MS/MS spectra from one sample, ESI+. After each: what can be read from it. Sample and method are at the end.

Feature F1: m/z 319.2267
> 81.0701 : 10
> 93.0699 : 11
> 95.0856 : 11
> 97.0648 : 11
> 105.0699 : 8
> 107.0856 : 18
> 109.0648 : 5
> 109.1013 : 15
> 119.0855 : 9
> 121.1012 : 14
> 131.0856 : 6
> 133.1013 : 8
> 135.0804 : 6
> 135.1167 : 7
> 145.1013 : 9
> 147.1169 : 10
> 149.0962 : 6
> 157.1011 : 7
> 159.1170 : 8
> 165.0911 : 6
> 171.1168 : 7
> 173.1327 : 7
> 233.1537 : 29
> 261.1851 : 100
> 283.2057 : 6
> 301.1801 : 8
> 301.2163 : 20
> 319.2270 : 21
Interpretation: Ion formula C20H31O3+; adduct and structure open. Observed at 598 s.
Fragment ions: 319.2270 C20H31O3+ (precursor); 301.2163 C20H29O2+ (loss of H2O); 283.2057 C20H27O+ (loss of 2 H2O); 261.1851 C17H25O2+ (loss of C3H6O); 233.1537 C15H21O2+ (loss of C5H10O); 173.1327 C13H17+ (loss of C7H14O3); 171.1168 C13H15+ (loss of C7H16O3); 165.0911 C10H13O2+ (loss of C10H18O); 159.1170 C12H15+ (loss of C8H16O3); 157.1011 C12H13+ (loss of C8H18O3); 149.0962 C10H13O+ (loss of C10H18O2); 147.1169 C11H15+ (loss of C9H16O3); 145.1013 C11H13+ (loss of C9H18O3); 135.1167 C10H15+ (loss of C10H16O3); 135.0804 C9H11O+ (loss of C11H20O2); 133.1013 C10H13+ (loss of C10H18O3); 131.0856 C10H11+ (loss of C10H20O3); 121.1012 C9H13+ (loss of C11H18O3); 119.0855 C9H11+; 109.1013 C8H13+; 109.0648 C7H9O+; 107.0856 C8H11+; 105.0699 C8H9+; 97.0648 C6H9O+; 95.0856 C7H11+; 93.0699 C7H9+; 81.0701 C6H9+

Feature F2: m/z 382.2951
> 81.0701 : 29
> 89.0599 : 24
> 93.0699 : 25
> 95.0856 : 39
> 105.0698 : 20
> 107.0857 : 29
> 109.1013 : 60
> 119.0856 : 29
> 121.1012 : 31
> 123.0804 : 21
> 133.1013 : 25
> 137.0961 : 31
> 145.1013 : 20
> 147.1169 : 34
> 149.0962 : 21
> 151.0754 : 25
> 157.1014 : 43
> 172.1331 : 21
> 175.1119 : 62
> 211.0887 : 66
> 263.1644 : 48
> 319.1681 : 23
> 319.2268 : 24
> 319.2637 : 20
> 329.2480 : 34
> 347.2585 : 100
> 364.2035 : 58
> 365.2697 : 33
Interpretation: Ion formula C22H40NO4+; adduct and structure open. Observed at 599 s.
Fragment ions: 365.2697 C22H37O4+ (loss of NH3); 347.2585 C22H35O3+ (loss of H2O + NH3); 329.2480 C22H33O2+ (loss of 2 H2O + NH3); 319.2637 C21H35O2+ (loss of CH5NO2); 319.2268 C20H31O3+ (loss of C2H9NO); 175.1119 C12H15O+; 172.1331 C9H18NO2+; 157.1014 C12H13+; 151.0754 C9H11O2+; 149.0962 C10H13O+; 147.1169 C11H15+; 145.1013 C11H13+; 137.0961 C9H13O+; 133.1013 C10H13+; 123.0804 C8H11O+; 121.1012 C9H13+; 119.0856 C9H11+; 109.1013 C8H13+; 107.0857 C8H11+; 105.0698 C8H9+; 95.0856 C7H11+; 93.0699 C7H9+; 81.0701 C6H9+

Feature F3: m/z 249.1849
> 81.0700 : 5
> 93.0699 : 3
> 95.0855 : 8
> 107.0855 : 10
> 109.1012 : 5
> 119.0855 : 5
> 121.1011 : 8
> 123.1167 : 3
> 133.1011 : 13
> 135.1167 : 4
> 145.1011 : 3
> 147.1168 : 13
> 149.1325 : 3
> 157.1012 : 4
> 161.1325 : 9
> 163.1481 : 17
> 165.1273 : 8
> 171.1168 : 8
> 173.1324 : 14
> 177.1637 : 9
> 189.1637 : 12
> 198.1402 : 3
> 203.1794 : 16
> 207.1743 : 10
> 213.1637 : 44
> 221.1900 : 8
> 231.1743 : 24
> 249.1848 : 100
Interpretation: Likely formula C16H24O2 ([M+H]+, ion C16H25O2+). Observed at 599 s.
Fragment ions: 249.1848 C16H25O2+ (precursor); 231.1743 C16H23O+ (loss of H2O); 221.1900 C15H25O+ (loss of CO); 213.1637 C16H21+ (loss of 2 H2O); 207.1743 C14H23O+ (loss of C2H2O); 203.1794 C15H23+ (loss of CH2O2); 189.1637 C14H21+ (loss of C2H4O2); 177.1637 C13H21+ (loss of C3H4O2); 173.1324 C13H17+ (loss of C3H8O2); 171.1168 C13H15+ (loss of C3H10O2); 165.1273 C11H17O+ (loss of C5H8O); 163.1481 C12H19+ (loss of C4H6O2); 161.1325 C12H17+ (loss of C4H8O2); 149.1325 C11H17+ (loss of C5H8O2); 147.1168 C11H15+ (loss of C5H10O2); 145.1011 C11H13+ (loss of C5H12O2); 135.1167 C10H15+ (loss of C6H10O2); 133.1011 C10H13+ (loss of C6H12O2); 123.1167 C9H15+ (loss of C7H10O2); 121.1011 C9H13+ (loss of C7H12O2); 119.0855 C9H11+ (loss of C7H14O2); 109.1012 C8H13+ (loss of C8H12O2); 107.0855 C8H11+ (loss of C8H14O2); 95.0855 C7H11+ (loss of C9H14O2); 93.0699 C7H9+ (loss of C9H16O2); 81.0700 C6H9+ (loss of C10H16O2)

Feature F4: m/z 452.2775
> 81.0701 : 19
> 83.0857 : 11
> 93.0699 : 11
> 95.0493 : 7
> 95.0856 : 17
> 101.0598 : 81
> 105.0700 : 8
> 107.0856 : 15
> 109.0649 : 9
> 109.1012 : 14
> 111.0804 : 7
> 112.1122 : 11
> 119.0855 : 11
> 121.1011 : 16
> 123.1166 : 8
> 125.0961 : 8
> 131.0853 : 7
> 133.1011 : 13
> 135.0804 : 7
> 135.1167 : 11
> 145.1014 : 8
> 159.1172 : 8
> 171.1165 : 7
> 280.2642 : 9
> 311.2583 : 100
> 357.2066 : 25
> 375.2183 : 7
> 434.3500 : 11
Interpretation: LPE 16:1, C21H42NO7P, [M+H]+; lysophosphatidylethanolamine by its class-specific fragments. Observed at 601 s.
Fragment ions: 357.2066 C18H32NO4P+•; 311.2583 C19H35O3+ (loss of C2H8NO4P); 280.2642 C18H34NO+ (loss of C3H9O6P); 171.1165 C13H15+; 159.1172 C12H15+; 145.1014 C11H13+; 135.1167 C10H15+; 135.0804 C9H11O+; 133.1011 C10H13+; 131.0853 C10H11+; 125.0961 C8H13O+; 123.1166 C9H15+; 121.1011 C9H13+; 119.0855 C9H11+; 112.1122 C7H14N+; 111.0804 C7H11O+; 109.1012 C8H13+; 109.0649 C7H9O+; 107.0856 C8H11+; 105.0700 C8H9+; 101.0598 C5H9O2+; 95.0856 C7H11+; 95.0493 C6H7O+; 93.0699 C7H9+; 83.0857 C6H11+; 81.0701 C6H9+

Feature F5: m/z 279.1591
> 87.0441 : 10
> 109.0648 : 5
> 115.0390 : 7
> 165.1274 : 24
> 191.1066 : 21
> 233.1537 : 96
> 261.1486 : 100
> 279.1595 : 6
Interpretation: Likely formula C16H22O4 ([M+H]+, ion C16H23O4+). Likely class: Organooxygen compounds. Observed at 602 s.
Fragment ions: 279.1595 C16H23O4+ (precursor); 261.1486 C16H21O3+ (loss of H2O); 233.1537 C15H21O2+ (loss of CH2O2); 191.1066 C12H15O2+ (loss of C4H8O2); 165.1274 C11H17O+ (loss of C5H6O3); 115.0390 C5H7O3+ (loss of C11H16O); 109.0648 C7H9O+ (loss of C9H14O3); 87.0441 C4H7O2+ (loss of C12H16O2)

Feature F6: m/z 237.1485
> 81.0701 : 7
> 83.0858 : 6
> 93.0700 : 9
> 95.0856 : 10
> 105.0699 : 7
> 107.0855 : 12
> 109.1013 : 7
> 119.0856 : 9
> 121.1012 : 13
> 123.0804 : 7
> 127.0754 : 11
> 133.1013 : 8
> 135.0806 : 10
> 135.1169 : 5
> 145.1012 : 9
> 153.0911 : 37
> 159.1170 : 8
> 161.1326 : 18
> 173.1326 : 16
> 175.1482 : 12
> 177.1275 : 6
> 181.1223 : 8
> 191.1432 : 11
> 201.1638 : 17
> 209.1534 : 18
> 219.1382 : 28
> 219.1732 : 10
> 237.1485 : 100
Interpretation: Level 3: related to the [M+H]+ ion of Terrecyclic Acid, C=C1C(=O)CC2C3CCC(C(=O)O)C12CC3(C)C, with -C (-12.0000 Da). Formula C14H20O3, [M+H]+. The formula is firmer than the structure. Observed at 603 s.
Fragment ions: 237.1485 C14H21O3+ (precursor); 219.1382 C14H19O2+ (loss of H2O); 209.1534 C13H21O2+ (loss of CO); 191.1432 C13H19O+ (loss of CH2O2); 177.1275 C12H17O+ (loss of C2H4O2); 175.1482 C13H19+ (loss of CH2O3); 173.1326 C13H17+ (loss of CH2O2 + H2O); 161.1326 C12H17+ (loss of C2H4O3); 159.1170 C12H15+ (loss of C2H6O3); 153.0911 C9H13O2+ (loss of C5H8O); 145.1012 C11H13+ (loss of C3H8O3); 135.1169 C10H15+ (loss of C4H6O3); 135.0806 C9H11O+ (loss of C5H10O2); 133.1013 C10H13+ (loss of C4H8O3); 123.0804 C8H11O+ (loss of C6H10O2); 121.1012 C9H13+ (loss of C5H8O3); 119.0856 C9H11+ (loss of C5H10O3); 109.1013 C8H13+ (loss of C6H8O3); 107.0855 C8H11+ (loss of C6H10O3); 105.0699 C8H9+ (loss of C6H12O3); 95.0856 C7H11+ (loss of C7H10O3); 93.0700 C7H9+ (loss of C7H12O3); 83.0858 C6H11+ (loss of C8H10O3); 81.0701 C6H9+ (loss of C8H12O3)

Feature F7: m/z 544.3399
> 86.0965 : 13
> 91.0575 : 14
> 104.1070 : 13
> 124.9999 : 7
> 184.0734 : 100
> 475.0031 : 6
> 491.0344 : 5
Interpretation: Fragments are those of a lysophosphatidylcholine. Mass fits LPC 20:4, C28H50NO7P, as [M+H]+. Observed at 604 s.
Fragment ions: 184.0734 C5H15NO4P+; 124.9999 C2H6O4P+; 104.1070 C5H14NO+; 86.0965 C5H12N+

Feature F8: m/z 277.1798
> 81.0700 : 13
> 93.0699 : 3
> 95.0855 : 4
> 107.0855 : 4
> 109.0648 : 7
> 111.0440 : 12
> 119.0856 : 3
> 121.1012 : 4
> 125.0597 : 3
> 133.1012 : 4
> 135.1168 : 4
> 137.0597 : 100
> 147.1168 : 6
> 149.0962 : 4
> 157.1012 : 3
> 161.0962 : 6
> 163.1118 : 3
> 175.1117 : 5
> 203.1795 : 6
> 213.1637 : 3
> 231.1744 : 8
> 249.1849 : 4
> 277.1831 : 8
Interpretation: Ion formula C17H25O3+; adduct and structure open. Observed at 604 s.
Fragment ions: 277.1831 C17H25O3+ (precursor); 231.1744 C16H23O+ (loss of CH2O2); 203.1795 C15H23+ (loss of C2H2O3); 175.1117 C12H15O+ (loss of C5H10O2); 161.0962 C11H13O+ (loss of C6H12O2); 147.1168 C11H15+ (loss of C6H10O3); 137.0597 C8H9O2+ (loss of C9H16O); 135.1168 C10H15+ (loss of C7H10O3); 133.1012 C10H13+ (loss of C7H12O3); 121.1012 C9H13+ (loss of C8H12O3); 111.0440 C6H7O2+ (loss of C11H18O); 109.0648 C7H9O+ (loss of C10H16O2); 95.0855 C7H11+ (loss of C10H14O3); 81.0700 C6H9+ (loss of C11H16O3)

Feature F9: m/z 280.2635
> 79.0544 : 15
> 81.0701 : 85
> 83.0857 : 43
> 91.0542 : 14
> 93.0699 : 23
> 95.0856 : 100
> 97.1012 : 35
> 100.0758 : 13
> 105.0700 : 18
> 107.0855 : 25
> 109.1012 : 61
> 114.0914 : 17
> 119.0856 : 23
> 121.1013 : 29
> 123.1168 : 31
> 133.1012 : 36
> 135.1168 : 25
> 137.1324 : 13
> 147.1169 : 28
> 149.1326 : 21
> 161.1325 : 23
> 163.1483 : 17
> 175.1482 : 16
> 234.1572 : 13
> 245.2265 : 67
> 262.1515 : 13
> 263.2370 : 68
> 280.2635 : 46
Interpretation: Ion formula C18H34NO+; adduct and structure open. Likely class: Fatty Acyls. Observed at 605 s.
Fragment ions: 280.2635 C18H34NO+ (precursor); 263.2370 C18H31O+ (loss of NH3); 245.2265 C18H29+ (loss of H2O + NH3); 163.1483 C12H19+ (loss of C6H15NO); 149.1326 C11H17+ (loss of C7H17NO); 147.1169 C11H15+ (loss of C7H19NO); 137.1324 C10H17+ (loss of C8H17NO); 135.1168 C10H15+ (loss of C8H19NO); 133.1012 C10H13+ (loss of C8H21NO); 123.1168 C9H15+ (loss of C9H19NO); 121.1013 C9H13+ (loss of C9H21NO); 119.0856 C9H11+ (loss of C9H23NO); 114.0914 C6H12NO+ (loss of C12H22); 109.1012 C8H13+ (loss of C10H21NO); 107.0855 C8H11+ (loss of C10H23NO); 105.0700 C8H9+ (loss of C10H25NO); 100.0758 C5H10NO+ (loss of C13H24); 97.1012 C7H13+ (loss of C11H21NO); 95.0856 C7H11+ (loss of C11H23NO); 93.0699 C7H9+ (loss of C11H25NO); 91.0542 C7H7+ (loss of C11H27NO); 83.0857 C6H11+ (loss of C12H23NO); 81.0701 C6H9+ (loss of C12H25NO); 79.0544 C6H7+

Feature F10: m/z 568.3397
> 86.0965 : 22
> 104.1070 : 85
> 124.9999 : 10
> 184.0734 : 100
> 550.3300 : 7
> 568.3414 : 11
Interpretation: [M+H]+ of LPC 22:6, C30H50NO7P (rule-based lipid annotation). Observed at 605 s.
Fragment ions: 568.3414 C30H51NO7P+ (precursor); 550.3300 C30H49NO6P+ (loss of H2O); 184.0734 C5H15NO4P+; 124.9999 C2H6O4P+; 104.1070 C5H14NO+; 86.0965 C5H12N+

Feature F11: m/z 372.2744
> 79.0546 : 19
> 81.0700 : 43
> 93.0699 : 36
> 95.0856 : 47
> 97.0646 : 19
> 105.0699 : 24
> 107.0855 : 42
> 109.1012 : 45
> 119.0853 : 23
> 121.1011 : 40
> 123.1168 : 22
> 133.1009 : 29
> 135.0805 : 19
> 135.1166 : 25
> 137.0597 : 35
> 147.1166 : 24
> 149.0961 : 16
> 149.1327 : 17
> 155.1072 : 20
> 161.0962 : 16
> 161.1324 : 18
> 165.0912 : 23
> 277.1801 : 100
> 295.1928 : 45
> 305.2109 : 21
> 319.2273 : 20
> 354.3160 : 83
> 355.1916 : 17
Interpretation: Likely formula C20H34O5 ([M+NH4]+, ion C20H38NO5+). Observed at 606 s.
Fragment ions: 319.2273 C20H31O3+ (loss of 2 H2O + NH3); 305.2109 C19H29O3+ (loss of CH9NO2); 277.1801 C17H25O3+ (loss of C3H13NO2); 165.0912 C10H13O2+; 161.1324 C12H17+; 161.0962 C11H13O+; 155.1072 C9H15O2+; 149.1327 C11H17+; 149.0961 C10H13O+; 147.1166 C11H15+; 137.0597 C8H9O2+; 135.1166 C10H15+; 135.0805 C9H11O+; 133.1009 C10H13+; 123.1168 C9H15+; 121.1011 C9H13+; 119.0853 C9H11+; 109.1012 C8H13+; 107.0855 C8H11+; 105.0699 C8H9+; 97.0646 C6H9O+; 95.0856 C7H11+; 93.0699 C7H9+; 81.0700 C6H9+; 79.0546 C6H7+

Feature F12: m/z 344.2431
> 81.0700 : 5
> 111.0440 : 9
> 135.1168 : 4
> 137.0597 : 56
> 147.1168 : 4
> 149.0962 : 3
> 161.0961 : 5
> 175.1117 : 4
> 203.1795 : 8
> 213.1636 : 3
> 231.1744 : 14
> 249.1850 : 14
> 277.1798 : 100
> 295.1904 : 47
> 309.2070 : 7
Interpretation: Ion formula C18H34NO5+; adduct and structure open. Observed at 606 s.
Fragment ions: 309.2070 C18H29O4+ (loss of H2O + NH3); 295.1904 C17H27O4+ (loss of CH7NO); 277.1798 C17H25O3+ (loss of CH9NO2); 249.1850 C16H25O2+ (loss of C2H9NO3); 231.1744 C16H23O+ (loss of C2H11NO4); 203.1795 C15H23+ (loss of C3H11NO5); 175.1117 C12H15O+ (loss of C6H19NO4); 161.0961 C11H13O+ (loss of C7H21NO4); 147.1168 C11H15+ (loss of C7H19NO5); 137.0597 C8H9O2+; 111.0440 C6H7O2+; 81.0700 C6H9+

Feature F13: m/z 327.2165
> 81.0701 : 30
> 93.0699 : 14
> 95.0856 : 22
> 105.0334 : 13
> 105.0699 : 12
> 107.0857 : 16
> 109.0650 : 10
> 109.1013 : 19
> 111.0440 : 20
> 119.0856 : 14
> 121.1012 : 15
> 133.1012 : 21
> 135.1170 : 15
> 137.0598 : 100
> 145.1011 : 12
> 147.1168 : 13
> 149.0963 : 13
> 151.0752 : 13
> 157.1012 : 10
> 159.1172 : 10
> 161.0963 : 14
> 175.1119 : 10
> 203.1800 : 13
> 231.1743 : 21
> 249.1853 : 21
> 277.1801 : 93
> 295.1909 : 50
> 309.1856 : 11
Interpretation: Likely formula C18H30O5 ([M+H]+, ion C18H31O5+). Observed at 606 s.
Possible structures for C18H30O5 [M+H]+ (probability): 11-(2-methoxy-3,4-dimethyl-5-oxofuran-2-yl)undecanoic acid, COC1(CCCCCCCCCCC(=O)O)OC(=O)C(C)=C1C: 41%; COC(=O)CCCCCCCCCCC1(O)OC(=O)C(C)=C1C: 11%; none of these: 48%
Fragment ions: 295.1909 C17H27O4+ (loss of CH4O); 277.1801 C17H25O3+ (loss of CH6O2); 249.1853 C16H25O2+ (loss of C2H6O3); 231.1743 C16H23O+ (loss of C2H8O4); 203.1800 C15H23+ (loss of C3H8O5); 175.1119 C12H15O+ (loss of C6H16O4); 161.0963 C11H13O+ (loss of C7H18O4); 159.1172 C12H15+ (loss of C6H16O5); 157.1012 C12H13+ (loss of C6H18O5); 151.0752 C9H11O2+ (loss of C9H20O3); 149.0963 C10H13O+ (loss of C8H18O4); 147.1168 C11H15+ (loss of C7H16O5); 145.1011 C11H13+ (loss of C7H18O5); 137.0598 C8H9O2+ (loss of C10H22O3); 135.1170 C10H15+ (loss of C8H16O5); 133.1012 C10H13+ (loss of C8H18O5); 121.1012 C9H13+; 119.0856 C9H11+; 111.0440 C6H7O2+; 109.1013 C8H13+; 109.0650 C7H9O+; 107.0857 C8H11+; 105.0699 C8H9+; 105.0334 C7H5O+; 95.0856 C7H11+; 93.0699 C7H9+; 81.0701 C6H9+

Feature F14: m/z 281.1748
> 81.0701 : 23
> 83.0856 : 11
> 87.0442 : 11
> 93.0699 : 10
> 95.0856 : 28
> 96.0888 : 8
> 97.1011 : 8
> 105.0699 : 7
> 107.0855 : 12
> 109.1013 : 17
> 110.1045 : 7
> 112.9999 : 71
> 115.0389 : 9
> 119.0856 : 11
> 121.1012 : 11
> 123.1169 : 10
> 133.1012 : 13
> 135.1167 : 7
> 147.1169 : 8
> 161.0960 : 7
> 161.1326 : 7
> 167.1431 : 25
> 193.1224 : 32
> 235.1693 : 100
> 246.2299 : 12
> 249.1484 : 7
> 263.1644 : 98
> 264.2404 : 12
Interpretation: Likely formula C16H24O4 ([M+H]+, ion C16H25O4+). Observed at 608 s.
Fragment ions: 263.1644 C16H23O3+ (loss of H2O); 249.1484 C15H21O3+ (loss of CH4O); 235.1693 C15H23O2+ (loss of CH2O2); 193.1224 C12H17O2+ (loss of C4H8O2); 167.1431 C11H19O+ (loss of C5H6O3); 161.1326 C12H17+ (loss of C4H8O4); 161.0960 C11H13O+ (loss of C5H12O3); 147.1169 C11H15+ (loss of C5H10O4); 135.1167 C10H15+ (loss of C6H10O4); 133.1012 C10H13+ (loss of C6H12O4); 123.1169 C9H15+ (loss of C7H10O4); 121.1012 C9H13+ (loss of C7H12O4); 119.0856 C9H11+ (loss of C7H14O4); 115.0389 C5H7O3+ (loss of C11H18O); 109.1013 C8H13+ (loss of C8H12O4); 107.0855 C8H11+ (loss of C8H14O4); 105.0699 C8H9+ (loss of C8H16O4); 97.1011 C7H13+ (loss of C9H12O4); 95.0856 C7H11+ (loss of C9H14O4); 93.0699 C7H9+ (loss of C9H16O4); 87.0442 C4H7O2+ (loss of C12H18O2); 83.0856 C6H11+ (loss of C10H14O4); 81.0701 C6H9+

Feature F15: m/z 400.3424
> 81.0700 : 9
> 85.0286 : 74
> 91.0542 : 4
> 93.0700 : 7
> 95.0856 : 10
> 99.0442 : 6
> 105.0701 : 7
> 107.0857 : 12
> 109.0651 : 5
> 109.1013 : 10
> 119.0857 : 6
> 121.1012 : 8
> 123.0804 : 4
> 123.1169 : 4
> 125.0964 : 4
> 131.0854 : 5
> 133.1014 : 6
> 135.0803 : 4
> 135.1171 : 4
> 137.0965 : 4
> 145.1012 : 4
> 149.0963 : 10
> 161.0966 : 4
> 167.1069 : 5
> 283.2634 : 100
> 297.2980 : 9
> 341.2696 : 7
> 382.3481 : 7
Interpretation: Ion formula C23H46NO4+; adduct and structure open. Likely class: Fatty Acyls. Observed at 609 s.
Fragment ions: 341.2696 C20H37O4+ (loss of C3H9N); 283.2634 C18H35O2+ (loss of C5H11NO2); 167.1069 C10H15O2+; 149.0963 C10H13O+; 145.1012 C11H13+; 137.0965 C9H13O+; 135.1171 C10H15+; 133.1014 C10H13+; 131.0854 C10H11+; 123.1169 C9H15+; 121.1012 C9H13+; 119.0857 C9H11+; 109.1013 C8H13+; 109.0651 C7H9O+; 107.0857 C8H11+; 105.0701 C8H9+; 99.0442 C5H7O2+; 95.0856 C7H11+; 93.0700 C7H9+; 85.0286 C4H5O2+; 81.0700 C6H9+

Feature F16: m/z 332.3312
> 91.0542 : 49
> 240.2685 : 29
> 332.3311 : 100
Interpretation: Ion formula C23H42N+; adduct and structure open. Likely class: Benzene and substituted derivatives. Observed at 609 s.
Fragment ions: 332.3311 C23H42N+ (precursor); 240.2685 C16H34N+ (loss of C7H8); 91.0542 C7H7+

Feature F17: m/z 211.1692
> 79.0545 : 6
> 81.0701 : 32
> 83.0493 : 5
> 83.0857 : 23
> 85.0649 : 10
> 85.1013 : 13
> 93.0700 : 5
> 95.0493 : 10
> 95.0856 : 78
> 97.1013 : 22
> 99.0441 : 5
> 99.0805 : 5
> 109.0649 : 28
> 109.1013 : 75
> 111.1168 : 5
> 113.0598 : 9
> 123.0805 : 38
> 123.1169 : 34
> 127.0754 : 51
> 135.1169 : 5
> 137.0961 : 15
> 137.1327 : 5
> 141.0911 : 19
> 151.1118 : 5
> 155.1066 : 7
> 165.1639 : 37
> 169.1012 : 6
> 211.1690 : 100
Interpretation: Likely formula C13H22O2 ([M+H]+, ion C13H23O2+). Observed at 612 s.
Fragment ions: 211.1690 C13H23O2+ (precursor); 165.1639 C12H21+ (loss of CH2O2); 155.1066 C9H15O2+ (loss of C4H8); 151.1118 C10H15O+ (loss of C3H8O); 141.0911 C8H13O2+ (loss of C5H10); 137.1327 C10H17+ (loss of C3H6O2); 137.0961 C9H13O+ (loss of C4H10O); 135.1169 C10H15+ (loss of C3H8O2); 127.0754 C7H11O2+ (loss of C6H12); 123.1169 C9H15+ (loss of C4H8O2); 123.0805 C8H11O+ (loss of C5H12O); 113.0598 C6H9O2+ (loss of C7H14); 111.1168 C8H15+ (loss of C5H8O2); 109.1013 C8H13+ (loss of C5H10O2); 109.0649 C7H9O+ (loss of C6H14O); 99.0805 C6H11O+ (loss of C7H12O); 99.0441 C5H7O2+ (loss of C8H16); 97.1013 C7H13+ (loss of C6H10O2); 95.0856 C7H11+ (loss of C6H12O2); 95.0493 C6H7O+ (loss of C7H16O); 93.0700 C7H9+ (loss of C6H14O2); 85.1013 C6H13+ (loss of C7H10O2); 85.0649 C5H9O+ (loss of C8H14O); 83.0857 C6H11+ (loss of C7H12O2); 83.0493 C5H7O+ (loss of C8H16O); 81.0701 C6H9+ (loss of C7H14O2); 79.0545 C6H7+ (loss of C7H16O2)

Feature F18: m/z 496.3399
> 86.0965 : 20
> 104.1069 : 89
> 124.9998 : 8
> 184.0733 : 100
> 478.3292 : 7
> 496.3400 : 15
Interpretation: Level 3: LPC 16:0 | C24H50NO7P | [M+H]+. Observed at 619 s.
Fragment ions: 496.3400 C24H51NO7P+ (precursor); 478.3292 C24H49NO6P+ (loss of H2O); 184.0733 C5H15NO4P+; 124.9998 C2H6O4P+; 104.1069 C5H14NO+; 86.0965 C5H12N+

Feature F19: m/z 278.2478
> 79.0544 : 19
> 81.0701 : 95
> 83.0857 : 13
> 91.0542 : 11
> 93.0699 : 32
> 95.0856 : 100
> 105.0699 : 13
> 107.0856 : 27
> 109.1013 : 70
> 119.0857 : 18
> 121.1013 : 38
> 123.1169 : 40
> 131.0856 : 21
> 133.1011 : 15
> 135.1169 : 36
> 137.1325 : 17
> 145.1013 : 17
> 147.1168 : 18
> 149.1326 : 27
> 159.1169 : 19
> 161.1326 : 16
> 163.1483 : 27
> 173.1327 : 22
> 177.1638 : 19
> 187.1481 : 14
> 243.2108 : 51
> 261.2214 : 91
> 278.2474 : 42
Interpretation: Ion formula C18H32NO+; adduct and structure open. Observed at 620 s.
Fragment ions: 278.2474 C18H32NO+ (precursor); 261.2214 C18H29O+ (loss of NH3); 243.2108 C18H27+ (loss of H2O + NH3); 177.1638 C13H21+ (loss of C5H11NO); 163.1483 C12H19+ (loss of C6H13NO); 161.1326 C12H17+ (loss of C6H15NO); 149.1326 C11H17+ (loss of C7H15NO); 147.1168 C11H15+ (loss of C7H17NO); 145.1013 C11H13+ (loss of C7H19NO); 137.1325 C10H17+ (loss of C8H15NO); 135.1169 C10H15+ (loss of C8H17NO); 133.1011 C10H13+ (loss of C8H19NO); 131.0856 C10H11+ (loss of C8H21NO); 123.1169 C9H15+ (loss of C9H17NO); 121.1013 C9H13+ (loss of C9H19NO); 119.0857 C9H11+ (loss of C9H21NO); 109.1013 C8H13+ (loss of C10H19NO); 107.0856 C8H11+ (loss of C10H21NO); 105.0699 C8H9+ (loss of C10H23NO); 95.0856 C7H11+ (loss of C11H21NO); 93.0699 C7H9+ (loss of C11H23NO); 91.0542 C7H7+ (loss of C11H25NO); 83.0857 C6H11+ (loss of C12H21NO); 81.0701 C6H9+ (loss of C12H23NO); 79.0544 C6H7+ (loss of C12H25NO)

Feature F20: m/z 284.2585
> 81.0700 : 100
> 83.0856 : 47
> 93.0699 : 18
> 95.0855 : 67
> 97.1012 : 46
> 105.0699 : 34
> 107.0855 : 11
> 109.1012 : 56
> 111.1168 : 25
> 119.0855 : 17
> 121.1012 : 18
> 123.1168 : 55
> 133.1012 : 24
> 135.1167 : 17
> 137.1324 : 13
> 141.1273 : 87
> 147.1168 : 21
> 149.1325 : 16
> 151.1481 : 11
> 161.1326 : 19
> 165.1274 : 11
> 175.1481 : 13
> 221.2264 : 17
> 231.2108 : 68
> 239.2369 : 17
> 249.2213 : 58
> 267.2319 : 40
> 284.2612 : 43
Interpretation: Ion formula C17H34NO2+; adduct and structure open. Observed at 620 s.
Fragment ions: 284.2612 C17H34NO2+ (precursor); 267.2319 C17H31O2+ (loss of NH3); 249.2213 C17H29O+ (loss of H2O + NH3); 239.2369 C16H31O+ (loss of CH3NO); 231.2108 C17H27+ (loss of 2 H2O + NH3); 221.2264 C16H29+ (loss of CH5NO2); 151.1481 C11H19+ (loss of C6H15NO2); 149.1325 C11H17+ (loss of C6H17NO2); 147.1168 C11H15+ (loss of C6H19NO2); 141.1273 C9H17O+ (loss of C8H17NO); 137.1324 C10H17+ (loss of C7H17NO2); 135.1167 C10H15+ (loss of C7H19NO2); 133.1012 C10H13+ (loss of C7H21NO2); 123.1168 C9H15+ (loss of C8H19NO2); 121.1012 C9H13+ (loss of C8H21NO2); 119.0855 C9H11+ (loss of C8H23NO2); 111.1168 C8H15+ (loss of C9H19NO2); 109.1012 C8H13+ (loss of C9H21NO2); 107.0855 C8H11+ (loss of C9H23NO2); 105.0699 C8H9+ (loss of C9H25NO2); 97.1012 C7H13+ (loss of C10H21NO2); 95.0855 C7H11+ (loss of C10H23NO2); 93.0699 C7H9+ (loss of C10H25NO2); 83.0856 C6H11+; 81.0700 C6H9+

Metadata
Source given for the study: environmental samples
Mass spectrometer: Q Exactive
Study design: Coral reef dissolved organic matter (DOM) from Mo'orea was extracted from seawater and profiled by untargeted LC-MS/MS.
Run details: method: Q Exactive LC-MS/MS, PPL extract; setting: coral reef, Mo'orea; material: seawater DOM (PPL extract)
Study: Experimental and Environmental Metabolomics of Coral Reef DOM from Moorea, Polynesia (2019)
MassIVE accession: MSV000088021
